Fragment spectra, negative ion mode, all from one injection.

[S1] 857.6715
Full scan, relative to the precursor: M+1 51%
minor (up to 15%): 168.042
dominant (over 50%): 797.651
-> Fragments are those of a sphingomyelin. Mass fits SM 42:2;O2, C47H93N2O6P, as [M+HCOO]-. RT 530 s. Collision energy 35.
Peak assignments: 797.651 C46H90N2O6P-; 168.042 C4H11NO4P-

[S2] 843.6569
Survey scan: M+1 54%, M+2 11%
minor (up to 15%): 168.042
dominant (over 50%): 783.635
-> Lipid SM 41:2;O2 (C46H91N2O6P, [M+HCOO]-); chains and positions are not fixed. RT 525 s. Collision energy 35.
Peak assignments: 783.635 C45H88N2O6P-; 168.042 C4H11NO4P-

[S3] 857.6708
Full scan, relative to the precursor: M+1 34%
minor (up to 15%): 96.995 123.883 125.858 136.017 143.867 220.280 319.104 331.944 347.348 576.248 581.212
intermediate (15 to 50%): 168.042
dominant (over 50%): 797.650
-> sphingomyelin; SM 42:2;O2; C47H93N2O6P; [M+HCOO]-. Sum composition; the individual chains are not resolved. RT 527 s. Collision energy 35.
Peak assignments: 797.650 C46H90N2O6P-; 168.042 C4H11NO4P-; 136.017 C3H7NO3P-

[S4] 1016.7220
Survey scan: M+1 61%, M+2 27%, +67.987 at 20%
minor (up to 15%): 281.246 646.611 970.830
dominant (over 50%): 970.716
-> The ion is C55H102NO15-. RT 535 s. Collision energy 35.
Peak assignments: 970.716 C54H100NO13-; 646.611 C42H80NO3-; 281.246 C18H33O2-

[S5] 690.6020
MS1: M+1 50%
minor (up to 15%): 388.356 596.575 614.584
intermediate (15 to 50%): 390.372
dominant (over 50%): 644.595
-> The ion is C43H80NO5-. RT 557 s. Collision energy 35.
Peak assignments: 644.595 C42H78NO3-; 614.584 C41H76NO2-; 596.575 C41H74NO-; 390.372 C26H48NO-; 388.356 C26H46NO-

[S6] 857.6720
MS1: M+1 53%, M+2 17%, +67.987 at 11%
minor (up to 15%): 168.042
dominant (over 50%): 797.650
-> Lipid SM 42:2;O2 (C47H93N2O6P, [M+HCOO]-); chains and positions are not fixed. RT 535 s. Collision energy 35.
Peak assignments: 797.650 C46H90N2O6P-; 168.042 C4H11NO4P-

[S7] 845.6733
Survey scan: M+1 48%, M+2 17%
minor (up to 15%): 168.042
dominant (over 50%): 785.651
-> C47H94N2O8P-; most likely C46H93N2O6P as [M+HCOO]-. No structure assigned. RT 558 s. Collision energy 35.
Peak assignments: 785.651 C45H90N2O6P-; 168.042 C4H11NO4P-

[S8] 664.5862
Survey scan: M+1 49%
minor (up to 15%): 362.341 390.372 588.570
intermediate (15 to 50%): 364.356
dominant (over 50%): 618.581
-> The ion is C41H78NO5-. RT 559 s. Collision energy 35.
Peak assignments: 618.581 C40H76NO3-; 588.570 C39H74NO2-; 390.372 C26H48NO-; 364.356 C24H46NO-; 362.341 C24H44NO-

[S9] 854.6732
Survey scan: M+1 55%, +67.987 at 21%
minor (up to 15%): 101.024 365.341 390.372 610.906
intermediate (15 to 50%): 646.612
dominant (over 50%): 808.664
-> The ion is C49H92NO10-. RT 549 s. Collision energy 35.
Peak assignments: 808.664 C48H90NO8-; 646.612 C42H80NO3-; 390.372 C26H48NO-; 365.341 C24H45O2-; 101.024 C4H5O3-

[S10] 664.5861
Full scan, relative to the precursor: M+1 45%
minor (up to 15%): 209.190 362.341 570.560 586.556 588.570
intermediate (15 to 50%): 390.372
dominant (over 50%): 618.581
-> The ion is C41H78NO5-. RT 556 s. Collision energy 35.
Peak assignments: 618.581 C40H76NO3-; 588.570 C39H74NO2-; 586.556 C39H72NO2-; 570.560 C39H72NO-; 390.372 C26H48NO-; 362.341 C24H44NO-; 209.190 C14H25O-

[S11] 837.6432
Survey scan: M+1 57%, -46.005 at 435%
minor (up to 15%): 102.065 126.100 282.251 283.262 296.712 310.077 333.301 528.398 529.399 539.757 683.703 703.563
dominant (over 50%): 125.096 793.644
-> The ion is C49H89O10-. Another ion of the same compound would help confirm this. RT 546 s. Collision energy 35.
Peak assignments: 793.644 C48H89O8-; 333.301 C19H41O4-; 283.262 C18H35O2-; 125.096 C8H13O-

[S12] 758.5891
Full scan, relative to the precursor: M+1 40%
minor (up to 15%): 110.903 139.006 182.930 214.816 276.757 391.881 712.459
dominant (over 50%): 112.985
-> The ion is C44H81NNaO7-. Another ion of the same compound would help confirm this. RT 558 s. Collision energy 35.
Peak assignments: 112.985 C2H2NaO4-

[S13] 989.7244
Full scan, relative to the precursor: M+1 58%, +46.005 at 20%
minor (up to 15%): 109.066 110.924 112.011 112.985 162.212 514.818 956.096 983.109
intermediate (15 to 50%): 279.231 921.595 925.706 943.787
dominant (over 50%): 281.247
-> Not annotated. RT 528 s. Collision energy 35.

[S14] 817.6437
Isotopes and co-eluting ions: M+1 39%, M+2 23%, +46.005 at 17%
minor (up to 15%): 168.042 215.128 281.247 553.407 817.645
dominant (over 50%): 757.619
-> sphingomyelin; SM 39:1;O2; C44H89N2O6P; [M+HCOO]-. RT 526 s. Collision energy 35.
Peak assignments: 817.645 C45H90N2O8P- (precursor); 757.619 C43H86N2O6P-; 281.247 C18H33O2-; 215.128 C11H19O4-; 168.042 C4H11NO4P-

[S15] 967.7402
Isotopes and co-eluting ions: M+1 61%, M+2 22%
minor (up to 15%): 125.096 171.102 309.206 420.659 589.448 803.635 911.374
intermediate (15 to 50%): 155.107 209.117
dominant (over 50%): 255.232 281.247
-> No annotation. RT 550 s. Collision energy 35.

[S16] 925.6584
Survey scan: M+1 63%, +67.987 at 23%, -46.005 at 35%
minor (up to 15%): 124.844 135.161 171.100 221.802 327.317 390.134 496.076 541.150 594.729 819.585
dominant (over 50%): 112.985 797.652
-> The ion is C49H95N2NaO10P-. Another ion of the same compound would help confirm this. RT 536 s. Collision energy 35.
Peak assignments: 112.985 C2H2NaO4-

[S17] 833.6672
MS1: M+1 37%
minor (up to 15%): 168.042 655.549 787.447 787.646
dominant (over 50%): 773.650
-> Lipid SM 40:0;O2 (C45H93N2O6P, [M+HCOO]-); chains and positions are not fixed. RT 553 s. Collision energy 35.
Peak assignments: 773.650 C44H90N2O6P-; 168.042 C4H11NO4P-

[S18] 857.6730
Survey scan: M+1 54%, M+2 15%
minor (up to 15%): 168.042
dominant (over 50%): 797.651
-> Lipid SM 42:2;O2 (C47H93N2O6P, [M+HCOO]-); chains and positions are not fixed. RT 547 s. Collision energy 35.
Peak assignments: 797.651 C46H90N2O6P-; 168.042 C4H11NO4P-

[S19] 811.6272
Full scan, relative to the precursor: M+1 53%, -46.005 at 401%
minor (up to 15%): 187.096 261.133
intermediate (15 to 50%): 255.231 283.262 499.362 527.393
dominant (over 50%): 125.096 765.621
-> The ion is C47H87O10-. RT 538 s. Collision energy 35.
Peak assignments: 765.621 C46H85O8-; 527.393 C30H55O7-; 499.362 C28H51O7-; 283.262 C18H35O2-; 261.133 C12H21O6-; 255.231 C16H31O2-; 187.096 C9H15O4-; 125.096 C8H13O-

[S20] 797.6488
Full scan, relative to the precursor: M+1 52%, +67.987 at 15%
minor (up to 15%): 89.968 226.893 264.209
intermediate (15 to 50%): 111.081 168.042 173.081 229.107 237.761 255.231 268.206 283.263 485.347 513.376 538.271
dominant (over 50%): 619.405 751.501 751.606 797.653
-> The ion is C46H90N2O6P-. Another ion of the same compound would help confirm this. RT 539 s. Collision energy 35.
Peak assignments: 797.653 C46H90N2O6P- (precursor); 751.606 C44H84N2O5P-; 513.376 C28H54N2O4P-; 485.347 C26H50N2O4P-; 283.263 C18H35O2-; 268.206 C19H26N-; 255.231 C16H31O2-; 168.042 C4H11NO4P-; 111.081 C7H11O-

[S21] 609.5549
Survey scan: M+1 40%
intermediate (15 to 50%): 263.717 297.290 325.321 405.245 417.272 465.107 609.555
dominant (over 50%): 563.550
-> The ion is C37H73N2O4-. Likely class: Fatty Acyls. RT 535 s. Collision energy 35.
Peak assignments: 609.555 C37H73N2O4- (precursor); 563.550 C36H71N2O2-; 325.321 C20H41N2O-; 297.290 C18H37N2O-

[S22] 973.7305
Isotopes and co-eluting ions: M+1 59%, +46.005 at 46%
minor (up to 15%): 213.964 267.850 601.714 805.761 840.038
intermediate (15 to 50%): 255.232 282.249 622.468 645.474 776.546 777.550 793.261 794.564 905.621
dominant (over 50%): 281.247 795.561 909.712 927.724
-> The ion is C58H101O11-. RT 551 s. Collision energy 35.
Peak assignments: 927.724 C57H99O9-; 909.712 C57H97O8-; 795.561 C45H79O11-; 777.550 C45H77O10-; 645.474 C39H65O7-; 281.247 C18H33O2-; 255.232 C16H31O2-

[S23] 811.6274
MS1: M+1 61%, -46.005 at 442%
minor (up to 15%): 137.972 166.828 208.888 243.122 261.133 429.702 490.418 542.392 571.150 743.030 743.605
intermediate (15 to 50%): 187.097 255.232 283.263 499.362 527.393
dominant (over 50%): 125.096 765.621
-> The ion is C47H87O10-. RT 545 s. Collision energy 35.
Peak assignments: 765.621 C46H85O8-; 743.605 C43H83O9-; 527.393 C30H55O7-; 499.362 C28H51O7-; 283.263 C18H35O2-; 261.133 C12H21O6-; 255.232 C16H31O2-; 243.122 C12H19O5-; 187.097 C9H15O4-; 125.096 C8H13O-

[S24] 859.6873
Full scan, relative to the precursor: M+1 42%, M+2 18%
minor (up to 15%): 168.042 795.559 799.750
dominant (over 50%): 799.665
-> SM 42:1;O2, C47H95N2O6P, [M+HCOO]-; sphingomyelin by its class-specific fragments. RT 558 s. Collision energy 35.
Peak assignments: 799.665 C46H92N2O6P-; 168.042 C4H11NO4P-

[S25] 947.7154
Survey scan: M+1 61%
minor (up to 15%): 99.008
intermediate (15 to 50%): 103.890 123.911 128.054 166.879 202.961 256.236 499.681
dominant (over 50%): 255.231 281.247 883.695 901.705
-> The ion is C56H99O11-. RT 550 s. Collision energy 35.
Peak assignments: 901.705 C55H97O9-; 883.695 C55H95O8-; 281.247 C18H33O2-; 255.231 C16H31O2-; 99.008 C4H3O3-

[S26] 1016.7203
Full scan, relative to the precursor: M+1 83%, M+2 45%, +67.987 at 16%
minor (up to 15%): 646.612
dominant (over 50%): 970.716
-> The ion is C55H102NO15-. Likely class: Sphingolipids. RT 529 s. Collision energy 35.
Peak assignments: 970.716 C54H100NO13-; 646.612 C42H80NO3-

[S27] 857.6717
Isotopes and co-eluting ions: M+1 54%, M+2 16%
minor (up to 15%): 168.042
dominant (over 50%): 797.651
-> Lipid SM 42:2;O2 (C47H93N2O6P, [M+HCOO]-); chains and positions are not fixed. RT 541 s. Collision energy 35.
Peak assignments: 797.651 C46H90N2O6P-; 168.042 C4H11NO4P-

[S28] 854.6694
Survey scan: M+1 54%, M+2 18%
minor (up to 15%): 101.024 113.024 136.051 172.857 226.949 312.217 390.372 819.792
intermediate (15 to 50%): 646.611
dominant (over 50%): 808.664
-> The ion is C49H92NO10-. RT 555 s. Collision energy 35.
Peak assignments: 808.664 C48H90NO8-; 646.611 C42H80NO3-; 390.372 C26H48NO-; 312.217 C17H30NO4-; 113.024 C5H5O3-; 101.024 C4H5O3-

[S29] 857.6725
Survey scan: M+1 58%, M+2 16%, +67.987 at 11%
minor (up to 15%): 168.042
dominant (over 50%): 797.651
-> Lipid SM 42:2;O2 (C47H93N2O6P, [M+HCOO]-); chains and positions are not fixed. RT 544 s. Collision energy 35.
Peak assignments: 797.651 C46H90N2O6P-; 168.042 C4H11NO4P-

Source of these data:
Species: Homo sapiens
Instrument: Obitrap ID-X Tribrid
Time: 2-10 days (fresh, pre-placement)
Method: HILIC, negative ESI, metabolomics
Decomposition stage: Fresh
Clinical group: deceased body donor
Material: tibial bone
Title: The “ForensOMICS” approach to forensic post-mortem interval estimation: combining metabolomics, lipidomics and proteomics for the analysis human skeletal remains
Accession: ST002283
